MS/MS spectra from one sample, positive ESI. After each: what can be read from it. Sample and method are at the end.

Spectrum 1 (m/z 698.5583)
vs, >50% | 262.2536 [C18H32N+]
s, 20-50% | 518.4935 [C34H64NO2+ loss of C6H12O6]
m, 5-20% | 280.2643 [C18H34NO+]	263.2570	680.5453 [C40H74NO7+ loss of H2O]	519.4969	500.4860	250.2517
w, <5% | 281.2689	681.5524	501.4897	256.2639	597.4926	502.4973	488.4800	245.2259	264.2581
-> C40H76NO8+; most likely C40H75NO8 as [M+H]+. No structure assigned. Likely class: Sphingolipids. Retention 10.1 min.

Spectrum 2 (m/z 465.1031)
vs, >50% | 303.0503 [C15H11O7+ loss of C6H10O5]
m, 5-20% | 304.0542	163.0391 [C9H7O3+]	195.0876
w, <5% | 145.0298
-> The ion is C21H21O12+. Likely class: Flavonoids. Retention 2.3 min.
Ranked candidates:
Delphinidin 3-galactoside, OCC1OC(Oc2cc3c(O)cc(O)cc3[o+]c2-c2cc(O)c(O)c(O)c2)C(O)C(O)C1O as [M]+ (0.38)
Isoquercitroside, O=c1c(OC2OC(C(O)CO)C(O)C2O)c(-c2ccc(O)c(O)c2)oc2cc(O)cc(O)c12 as [M+H]+ (0.10)
Delphinidin 3-galactoside, [O-]c1c(O)cc(-c2[o+]c3cc(O)cc(O)c3cc2OC2OC(CO)C(O)C(O)C2O)cc1O as [M+H]+ (0.09)
Hyperoside, O=c1c(OC2OC(CO)C(O)C(O)C2O)c(-c2ccc(O)c(O)c2)oc2cc(O)cc(O)c12 as [M+H]+ (0.05)
Spiraeoside, O=c1c(O)c(-c2ccc(OC3OC(CO)C(O)C(O)C3O)c(O)c2)oc2cc(O)cc(O)c12 as [M+H]+ (0.03)
something else (0.35)

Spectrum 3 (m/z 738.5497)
vs, >50% | 738.5506 [C40H77NNaO9+ precursor]
m, 5-20% | 597.4898 [C39H65O4+ loss of CH12NNaO5]	598.4896
w, <5% | 599.5004 [C37H68NaO4+ loss of C3H9NO5]	263.2354 [C16H32NaO+]	304.2624 [C18H35NNaO+]	619.4735	306.2774 [C18H37NNaO+]	335.2641	261.2242	135.1172	95.0856	109.1013
-> Lipid HexCer 34:1;O3 (C40H77NO9, [M+Na]+); chains and positions are not fixed. Another ion of the same compound would help confirm this. Retention 10.1 min.

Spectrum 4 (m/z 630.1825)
vs, >50% | 139.0394 [C7H7O3+]	307.0814 [C15H15O7+]
m, 5-20% | 181.0506 [C9H9O4+]	329.0638	140.0434	289.0699	308.0786	151.0362	169.0480	323.0722
w, <5% | 223.0626	335.0596	381.0453	344.0606	483.0533
-> The ion is C30H32NO14+. Retention 1.5 min.

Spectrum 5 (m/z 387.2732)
vs, >50% | 205.1314 [C10H18N2NaO+ loss of C10H18N2O]
m, 5-20% | 178.1205 [C9H17NNaO+]	206.1341
w, <5% | 196.1306	223.1435
-> The ion is C20H36N4NaO2+. Retention 4.1 min.

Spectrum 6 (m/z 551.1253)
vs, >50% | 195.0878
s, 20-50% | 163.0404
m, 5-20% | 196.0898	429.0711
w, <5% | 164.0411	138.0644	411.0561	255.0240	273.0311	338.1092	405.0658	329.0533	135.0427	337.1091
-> No annotation. Retention 1.9 min.

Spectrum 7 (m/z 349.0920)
vs, >50% | 181.0498 [C9H9O4+ loss of C8H8O4]	139.0392 [C7H7O3+]
m, 5-20% | 223.0615 [C11H11O5+ loss of C6H6O3]	153.0517	171.0627	140.0455	138.0338	111.0444 [C6H7O2+]
-> C17H17O8+; most likely C17H16O8 as [M+H]+. No structure assigned. Likely class: Flavonoids. Retention 3.7 min.
Ranked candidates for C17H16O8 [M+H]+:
2-(4-hydroxy-3,5-dimethoxyphenyl)chromene-2,3,5,7-tetrol, COc1cc(C2(O)Oc3cc(O)cc(O)c3C=C2O)cc(OC)c1O (0.10)
COc1cc(OC)c2c(c1)OC(c1cc(O)c(O)c(O)c1)C(O)C2=O (0.03)
something else (0.87)

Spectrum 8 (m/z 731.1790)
vs, >50% | 377.0848 [C16H18NaO9+]
m, 5-20% | 378.0875	163.0402 [C9H7O3+]
w, <5% | 374.0758	379.0926	585.1148	359.0746
-> The ion is C32H36NaO18+. Retention 2.2 min.

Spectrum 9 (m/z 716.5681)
vs, >50% | 536.5056 [C34H66NO3+ loss of C6H12O6]
s, 20-50% | 537.5085	554.5165 [C34H68NO4+ loss of C6H10O5]	282.2796 [C18H36NO+]
m, 5-20% | 555.5197	272.2600	264.2696 [C18H34N+]	538.5117	518.4958 [C34H64NO2+ loss of C6H14O7]
w, <5% | 283.2831	247.2436	300.2914	519.4982	135.1171	121.1017	265.2715	556.5224
-> C40H78NO9+; most likely C40H77NO9 as [M+H]+. No structure assigned. Likely class: Sphingolipids. Retention 10.1 min.

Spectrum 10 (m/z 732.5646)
vs, >50% | 552.5011 [C34H66NO4+ loss of C6H12O6]	570.5106 [C34H68NO5+ loss of C6H10O5]
s, 20-50% | 280.2643 [C18H34NO+]	553.5046	262.2538 [C18H32N+]
m, 5-20% | 571.5139	298.2746 [C18H36NO2+]	534.4888 [C34H64NO3+ loss of C6H14O7]	263.2398	272.2579	281.2682	554.5056	535.4927	316.2806	572.5193
w, <5% | 299.2819	516.4764	245.2306
-> C40H78NO10+; most likely C40H77NO10 as [M+H]+. No structure assigned. Retention 9.6 min.

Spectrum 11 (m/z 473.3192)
vs, >50% | 361.1940 [C21H30O3P+ loss of C8H16]	305.1308 [C17H22O3P+ loss of C12H24]
s, 20-50% | 362.1964	417.2563 [C25H38O3P+ loss of C4H8]
m, 5-20% | 249.0681 [C13H14O3P+]	306.1340	418.2606
w, <5% | 363.1991	473.3176 [C29H46O3P+ precursor]
-> C29H46O3P+; most likely C29H45O3P as [M+H]+. No structure assigned. Likely class: Benzene and substituted derivatives. Retention 9.8 min.
Ranked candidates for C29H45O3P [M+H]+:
CC(C)(C)c1ccc(OP(C)(=O)Oc2ccc(C(C)(C)C)cc2C(C)(C)C)c(C(C)(C)C)c1 (0.25)
bis(2,4-ditert-butylphenyl) methyl phosphite, COP(Oc1ccc(C(C)(C)C)cc1C(C)(C)C)Oc1ccc(C(C)(C)C)cc1C(C)(C)C (0.14)
Cc1cc(C(C)(C)C)c(OP(O)Oc2ccc(C(C)(C)C)cc2C(C)(C)C)c(C(C)(C)C)c1 (0.11)
something else (0.50)

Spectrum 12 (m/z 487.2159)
vs, >50% | 487.2147 [C21H36NaO11+ precursor]
m, 5-20% | 335.0963 [C11H20NaO10+ loss of C10H16O]
w, <5% | 355.1774	336.1003	139.0359 [C5H8NaO3+]	153.0187 [C7H5O4+]
-> C21H36NaO11+; most likely C21H36O11 as [M+Na]+. No structure assigned. Retention 3.9 min.

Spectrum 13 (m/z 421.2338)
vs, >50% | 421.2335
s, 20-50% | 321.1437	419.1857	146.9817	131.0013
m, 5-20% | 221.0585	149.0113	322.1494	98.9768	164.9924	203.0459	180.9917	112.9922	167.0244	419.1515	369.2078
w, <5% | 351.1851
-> No annotation. Retention 7.3 min.

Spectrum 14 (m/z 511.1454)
vs, >50% | 181.0498 [C9H9O4+]
s, 20-50% | 223.0603 [C11H11O5+]
m, 5-20% | 349.0927 [C17H17O8+ loss of C6H10O5]	182.0530	139.0392 [C7H7O3+]	195.0284 [C9H7O5+]	313.0701	331.0802	224.0626
w, <5% | 195.0875 [C7H15O6+]	247.0590	397.0925	177.0188	153.0557	350.0947	433.1110	415.1031	167.0305
-> C23H27O13+; most likely C23H26O13 as [M+H]+. No structure assigned. Retention 3.6 min.
Ranked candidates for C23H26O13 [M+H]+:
COc1cc(C(=O)C(=Cc2c(O)cc(O)cc2O)OC2OC(CO)C(O)C(O)C2O)cc(OC)c1O (0.10)
something else (0.90)

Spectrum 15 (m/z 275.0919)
vs, >50% | 139.0383 [C7H7O3+ loss of C8H8O2]
s, 20-50% | 107.0498 [C7H7O+ hydroxybenzyl]	149.0607 [C9H9O2+ loss of C6H6O3]
m, 5-20% | 145.0623	191.0702 [C11H11O3+ loss of C4H4O2]	161.0596 [C10H9O2+ loss of C5H6O3]	121.0650 [C8H9O+ loss of C7H6O4]	131.0522	163.0766 [C10H11O2+ loss of C5H4O3]
-> C15H14O5, seen as [M+H]+. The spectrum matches Afzelechin, Oc1ccc(C2Oc3cc(O)cc(O)c3CC2O)cc1 (MSI level 2). Compound class: Phenylpropanoids and polyketides / Flavonoids. Retention 3.5 min.

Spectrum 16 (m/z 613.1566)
vs, >50% | 139.0389 [C7H7O3+]	307.0814 [C15H15O7+]
m, 5-20% | 181.0506 [C9H9O4+]	169.0496 [C8H9O4+]	151.0404	308.0829	289.0694
w, <5% | 163.0383	140.0448	223.0616	127.0370
-> The ion is C30H29O14+. Likely class: Flavonoids. Retention 1.4 min.

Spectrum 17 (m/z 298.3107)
vs, >50% | 298.3109 [C19H40NO+ precursor]
m, 5-20% | 256.2630 [C16H34NO+ loss of C3H6]	102.0924 [C5H12NO+ loss of C14H28]
w, <5% | 116.1073 [C6H14NO+ loss of C13H26]	257.2690	88.0756 [C4H10NO+]
-> C19H40NO+; most likely C19H39NO as [M+H]+. No structure assigned. Likely class: Fatty Acyls. Retention 9.3 min.

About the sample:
Source given for the study: food metagenome
Instrument: maXis
Preparation in this study: Standard global foodomics ethanol extraction; C18 reversed-phase UHPLC; Bruker maXis Impact QTOF, positive polarity LC-MS/MS.
Extract: ethanol extraction
Beverage category: kombucha
Method: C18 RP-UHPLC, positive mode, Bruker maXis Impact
Material: blueberry kombucha (homemade)
Dataset: GFOP beverage
Tags: food, beverage
Repository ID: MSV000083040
